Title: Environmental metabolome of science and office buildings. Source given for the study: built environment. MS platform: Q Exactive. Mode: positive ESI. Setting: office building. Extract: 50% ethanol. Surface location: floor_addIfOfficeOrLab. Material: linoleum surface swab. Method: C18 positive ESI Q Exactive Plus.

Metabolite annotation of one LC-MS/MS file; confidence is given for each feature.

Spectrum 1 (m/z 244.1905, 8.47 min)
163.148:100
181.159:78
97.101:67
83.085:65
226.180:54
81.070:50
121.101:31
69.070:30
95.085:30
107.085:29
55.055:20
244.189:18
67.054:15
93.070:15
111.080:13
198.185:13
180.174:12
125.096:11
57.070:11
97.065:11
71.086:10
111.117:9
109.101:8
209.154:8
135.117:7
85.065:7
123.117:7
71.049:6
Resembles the [M+H]+ spectrum of Brassylic acid (O=C(O)CCCCCCCCCCCC(=O)O, m/z 245.1747); the precursor differs by +HN -O. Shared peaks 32, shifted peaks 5. Ion C13H26NO3+, neutral C13H25NO3. Most simply O replaced by NH (such as acid to amide), position undetermined. The scaffold is a hypothesis.
Annotated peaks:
  244.189 C13H26NO3+ precursor
  226.180 C13H24NO2+ (loss of H2O)
  209.154 C13H21O2+ (loss of H2O + NH3)
  198.185 C12H24NO+ (loss of CH2O2)
  181.159 C12H21O+ (loss of CH5NO2)
  180.174 C12H22N+ (loss of CH2O2 + H2O)
  163.148 C12H19+ (loss of CH7NO3)
  135.117 C10H15+
  125.096 C8H13O+
  123.117 C9H15+
  121.101 C9H13+
  111.080 C7H11O+
  109.101 C8H13+
  107.085 C8H11+
  97.101 C7H13+
  97.065 C6H9O+
  95.085 C7H11+
  93.070 C7H9+
  85.065 C5H9O+
  83.085 C6H11+
  81.070 C6H9+
  71.086 C5H11+
  71.049 C4H7O+
  69.070 C5H9+
  67.054 C5H7+
  57.070 C4H9+
  55.055 C4H7+

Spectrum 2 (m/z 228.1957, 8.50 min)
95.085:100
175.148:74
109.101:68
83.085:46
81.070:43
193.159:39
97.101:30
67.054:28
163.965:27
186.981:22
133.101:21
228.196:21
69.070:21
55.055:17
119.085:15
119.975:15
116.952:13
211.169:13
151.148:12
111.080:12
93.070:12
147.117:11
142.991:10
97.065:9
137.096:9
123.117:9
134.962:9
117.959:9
Composition C13H26NO2+; not identified further. Likely class: Fatty Acyls. (p = 1.00).
Annotated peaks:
  228.196 C13H26NO2+ precursor
  211.169 C13H23O2+ (loss of NH3)
  193.159 C13H21O+ (loss of H2O + NH3)
  175.148 C13H19+ (loss of 2 H2O + NH3)
  151.148 C11H19+ (loss of C2H7NO2)
  147.117 C11H15+ (loss of C2H11NO2)
  133.101 C10H13+ (loss of C3H13NO2)
  123.117 C9H15+
  119.085 C9H11+
  111.080 C7H11O+
  109.101 C8H13+
  97.101 C7H13+
  97.065 C6H9O+
  95.085 C7H11+
  93.070 C7H9+
  83.085 C6H11+
  81.070 C6H9+
  69.070 C5H9+
  67.054 C5H7+
  55.055 C4H7+

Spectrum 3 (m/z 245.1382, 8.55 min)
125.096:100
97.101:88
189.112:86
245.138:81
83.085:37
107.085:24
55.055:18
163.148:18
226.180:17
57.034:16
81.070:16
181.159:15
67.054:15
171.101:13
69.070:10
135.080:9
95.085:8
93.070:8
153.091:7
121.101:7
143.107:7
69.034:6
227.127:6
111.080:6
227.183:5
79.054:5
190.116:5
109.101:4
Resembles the [M+H]+ spectrum of Diethyl 2-methyl-3-oxosuccinate (CCOC(=O)C(=O)C(C)C(=O)OCC, m/z 203.0914); the precursor differs by +C3H6. (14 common, 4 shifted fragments) Likely C12H20O5, observed as [M+H]+. The link is tentative.
Annotated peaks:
  245.138 C12H21O5+ precursor
  189.112 C9H17O4+ (loss of C3H4O)
  171.101 C9H15O3+ (loss of C3H6O2)
  153.091 C9H13O2+ (loss of C3H8O3)
  135.080 C9H11O+
  125.096 C8H13O+
  121.101 C9H13+
  111.080 C7H11O+
  109.101 C8H13+
  107.085 C8H11+
  97.101 C7H13+
  93.070 C7H9+
  83.085 C6H11+
  81.070 C6H9+
  79.054 C6H7+
  69.070 C5H9+
  69.034 C4H5O+
  67.054 C5H7+
  57.034 C3H5O+
  55.055 C4H7+

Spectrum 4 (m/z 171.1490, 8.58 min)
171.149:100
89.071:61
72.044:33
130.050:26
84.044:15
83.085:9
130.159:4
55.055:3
C9H19N2O+; most likely C9H18N2O as [M+H]+. No structure assigned. (p = 0.92).
Chance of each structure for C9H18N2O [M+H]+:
  3-Cyclohexyl-1,1-dimethylurea, CN(C)C(=O)NC1CCCCC1: 0.14
  something else: 0.86
Annotated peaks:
  171.149 C9H19N2O+ precursor
  89.071 C3H9N2O+ (loss of C6H10)
  84.044 C4H6NO+ (loss of C5H13N)
  83.085 C6H11+ (loss of C3H8N2O)
  72.044 C3H6NO+ (loss of C6H13N)
  55.055 C4H7+

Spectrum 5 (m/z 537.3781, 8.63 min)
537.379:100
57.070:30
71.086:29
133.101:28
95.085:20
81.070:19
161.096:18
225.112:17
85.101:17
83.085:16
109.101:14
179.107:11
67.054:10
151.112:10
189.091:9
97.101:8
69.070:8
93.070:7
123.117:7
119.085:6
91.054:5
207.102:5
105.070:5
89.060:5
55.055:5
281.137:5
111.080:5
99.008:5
Ion C31H53O7+; neutral C31H52O7, RDBE 6; structure open.
Annotated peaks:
  537.379 C31H53O7+ precursor
  225.112 C12H17O4+
  207.102 C12H15O3+
  189.091 C12H13O2+
  179.107 C11H15O2+
  161.096 C11H13O+
  151.112 C10H15O+
  133.101 C10H13+
  123.117 C9H15+
  119.085 C9H11+
  111.080 C7H11O+
  109.101 C8H13+
  105.070 C8H9+
  99.008 C4H3O3+
  97.101 C7H13+
  95.085 C7H11+
  93.070 C7H9+
  91.054 C7H7+
  85.101 C6H13+
  83.085 C6H11+
  81.070 C6H9+
  71.086 C5H11+
  69.070 C5H9+
  67.054 C5H7+
  57.070 C4H9+
  55.055 C4H7+

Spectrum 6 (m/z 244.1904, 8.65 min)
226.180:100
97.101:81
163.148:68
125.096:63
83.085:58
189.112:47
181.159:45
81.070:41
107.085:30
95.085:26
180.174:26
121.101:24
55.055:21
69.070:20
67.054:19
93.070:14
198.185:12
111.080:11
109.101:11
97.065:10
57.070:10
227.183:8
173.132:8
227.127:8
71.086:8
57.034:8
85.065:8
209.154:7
Composition C13H26NO3+; not identified further. (p = 0.99).
Annotated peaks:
  226.180 C13H24NO2+ (loss of H2O)
  209.154 C13H21O2+ (loss of H2O + NH3)
  198.185 C12H24NO+ (loss of CH2O2)
  181.159 C12H21O+ (loss of CH5NO2)
  180.174 C12H22N+ (loss of CH2O2 + H2O)
  173.132 C13H17+ (loss of H9NO3)
  163.148 C12H19+ (loss of CH7NO3)
  125.096 C8H13O+
  121.101 C9H13+
  111.080 C7H11O+
  109.101 C8H13+
  107.085 C8H11+
  97.101 C7H13+
  97.065 C6H9O+
  95.085 C7H11+
  93.070 C7H9+
  85.065 C5H9O+
  83.085 C6H11+
  81.070 C6H9+
  71.086 C5H11+
  69.070 C5H9+
  67.054 C5H7+
  57.070 C4H9+
  57.034 C3H5O+
  55.055 C4H7+

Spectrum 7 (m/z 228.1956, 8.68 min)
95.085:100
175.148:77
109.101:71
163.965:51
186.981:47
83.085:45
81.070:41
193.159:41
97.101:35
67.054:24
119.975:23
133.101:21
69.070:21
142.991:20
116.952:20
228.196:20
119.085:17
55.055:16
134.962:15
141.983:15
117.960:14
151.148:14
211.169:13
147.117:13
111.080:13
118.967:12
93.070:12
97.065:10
Composition C13H26NO2+; not identified further. (p = 0.99).
Annotated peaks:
  228.196 C13H26NO2+ precursor
  211.169 C13H23O2+ (loss of NH3)
  193.159 C13H21O+ (loss of H2O + NH3)
  175.148 C13H19+ (loss of 2 H2O + NH3)
  151.148 C11H19+ (loss of C2H7NO2)
  147.117 C11H15+ (loss of C2H11NO2)
  133.101 C10H13+ (loss of C3H13NO2)
  119.085 C9H11+
  111.080 C7H11O+
  109.101 C8H13+
  97.101 C7H13+
  97.065 C6H9O+
  95.085 C7H11+
  93.070 C7H9+
  83.085 C6H11+
  81.070 C6H9+
  69.070 C5H9+
  67.054 C5H7+
  55.055 C4H7+

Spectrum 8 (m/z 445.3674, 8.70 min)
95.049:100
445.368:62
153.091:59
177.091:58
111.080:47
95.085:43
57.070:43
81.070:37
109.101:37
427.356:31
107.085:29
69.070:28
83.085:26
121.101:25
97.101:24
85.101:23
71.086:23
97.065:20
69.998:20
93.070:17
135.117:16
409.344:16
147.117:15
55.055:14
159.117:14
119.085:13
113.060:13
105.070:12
Composition C29H49O3+; not identified further. (p = 0.96).
Annotated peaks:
  445.368 C29H49O3+ precursor
  427.356 C29H47O2+ (loss of H2O)
  177.091 C11H13O2+
  159.117 C12H15+
  153.091 C9H13O2+
  147.117 C11H15+
  135.117 C10H15+
  121.101 C9H13+
  119.085 C9H11+
  113.060 C6H9O2+
  111.080 C7H11O+
  109.101 C8H13+
  107.085 C8H11+
  105.070 C8H9+
  97.101 C7H13+
  97.065 C6H9O+
  95.085 C7H11+
  95.049 C6H7O+
  93.070 C7H9+
  85.101 C6H13+
  83.085 C6H11+
  81.070 C6H9+
  71.086 C5H11+
  69.070 C5H9+
  57.070 C4H9+
  55.055 C4H7+

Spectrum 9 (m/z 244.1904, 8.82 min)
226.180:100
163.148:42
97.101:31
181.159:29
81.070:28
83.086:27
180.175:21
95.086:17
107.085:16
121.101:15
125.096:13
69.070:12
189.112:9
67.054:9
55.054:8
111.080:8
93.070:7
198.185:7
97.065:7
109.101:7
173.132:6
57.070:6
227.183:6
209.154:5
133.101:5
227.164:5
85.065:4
C13H26NO3+; most likely C13H25NO3 as [M+H]+. No structure assigned. (p = 0.92).
Chance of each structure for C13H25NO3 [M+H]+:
  12-formamidododecanoic acid, O=CNCCCCCCCCCCCC(=O)O: 0.16
  N-Undecanoylglycine, CCCCCCCCCCC(=O)NCC(=O)O: 0.09
  13-amino-13-oxotridecanoic acid, NC(=O)CCCCCCCCCCCC(=O)O (in silico): 0.03
  something else: 0.72
Annotated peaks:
  227.164 C13H23O3+ (loss of NH3)
  226.180 C13H24NO2+ (loss of H2O)
  209.154 C13H21O2+ (loss of H2O + NH3)
  198.185 C12H24NO+ (loss of CH2O2)
  181.159 C12H21O+ (loss of CH5NO2)
  180.175 C12H22N+ (loss of CH2O2 + H2O)
  173.132 C13H17+ (loss of H9NO3)
  163.148 C12H19+ (loss of CH7NO3)
  133.101 C10H13+
  125.096 C8H13O+
  121.101 C9H13+
  111.080 C7H11O+
  109.101 C8H13+
  107.085 C8H11+
  97.101 C7H13+
  97.065 C6H9O+
  95.086 C7H11+
  93.070 C7H9+
  85.065 C5H9O+
  83.086 C6H11+
  81.070 C6H9+
  69.070 C5H9+
  67.054 C5H7+
  57.070 C4H9+
  55.054 C4H7+

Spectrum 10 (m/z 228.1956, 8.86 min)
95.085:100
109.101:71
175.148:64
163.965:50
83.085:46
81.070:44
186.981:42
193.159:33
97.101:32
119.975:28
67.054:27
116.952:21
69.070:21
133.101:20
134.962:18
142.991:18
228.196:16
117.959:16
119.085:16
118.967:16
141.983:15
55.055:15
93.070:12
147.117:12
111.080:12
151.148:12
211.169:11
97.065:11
Composition C13H26NO2+; not identified further. (p = 0.99).
Annotated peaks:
  228.196 C13H26NO2+ precursor
  211.169 C13H23O2+ (loss of NH3)
  193.159 C13H21O+ (loss of H2O + NH3)
  175.148 C13H19+ (loss of 2 H2O + NH3)
  151.148 C11H19+ (loss of C2H7NO2)
  147.117 C11H15+ (loss of C2H11NO2)
  133.101 C10H13+ (loss of C3H13NO2)
  119.085 C9H11+
  111.080 C7H11O+
  109.101 C8H13+
  97.101 C7H13+
  97.065 C6H9O+
  95.085 C7H11+
  93.070 C7H9+
  83.085 C6H11+
  81.070 C6H9+
  69.070 C5H9+
  67.054 C5H7+
  55.055 C4H7+

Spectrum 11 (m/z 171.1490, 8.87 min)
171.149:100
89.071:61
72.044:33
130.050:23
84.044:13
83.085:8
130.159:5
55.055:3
C9H19N2O+; most likely C9H18N2O as [M+H]+. No structure assigned. (p = 0.92).
Chance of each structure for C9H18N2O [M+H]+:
  3-Cyclohexyl-1,1-dimethylurea, CN(C)C(=O)NC1CCCCC1: 0.14
  something else: 0.86
Annotated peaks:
  171.149 C9H19N2O+ precursor
  89.071 C3H9N2O+ (loss of C6H10)
  84.044 C4H6NO+ (loss of C5H13N)
  83.085 C6H11+ (loss of C3H8N2O)
  72.044 C3H6NO+ (loss of C6H13N)
  55.055 C4H7+

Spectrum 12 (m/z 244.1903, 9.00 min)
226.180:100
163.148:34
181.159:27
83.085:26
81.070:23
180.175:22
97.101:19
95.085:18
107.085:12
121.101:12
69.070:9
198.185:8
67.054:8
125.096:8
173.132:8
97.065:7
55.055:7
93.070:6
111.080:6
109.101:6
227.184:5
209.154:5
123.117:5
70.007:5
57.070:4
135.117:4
C13H26NO3+; most likely C13H25NO3 as [M+H]+. No structure assigned. Likely class: Fatty Acyls. (p = 0.97).
Chance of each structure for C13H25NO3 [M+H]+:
  13-amino-13-oxotridecanoic acid, NC(=O)CCCCCCCCCCCC(=O)O (in silico): 0.21
  something else: 0.79
Annotated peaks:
  226.180 C13H24NO2+ (loss of H2O)
  209.154 C13H21O2+ (loss of H2O + NH3)
  198.185 C12H24NO+ (loss of CH2O2)
  181.159 C12H21O+ (loss of CH5NO2)
  180.175 C12H22N+ (loss of CH2O2 + H2O)
  173.132 C13H17+ (loss of H9NO3)
  163.148 C12H19+ (loss of CH7NO3)
  135.117 C10H15+
  125.096 C8H13O+
  123.117 C9H15+
  121.101 C9H13+
  111.080 C7H11O+
  109.101 C8H13+
  107.085 C8H11+
  97.101 C7H13+
  97.065 C6H9O+
  95.085 C7H11+
  93.070 C7H9+
  83.085 C6H11+
  81.070 C6H9+
  69.070 C5H9+
  67.054 C5H7+
  57.070 C4H9+
  55.055 C4H7+
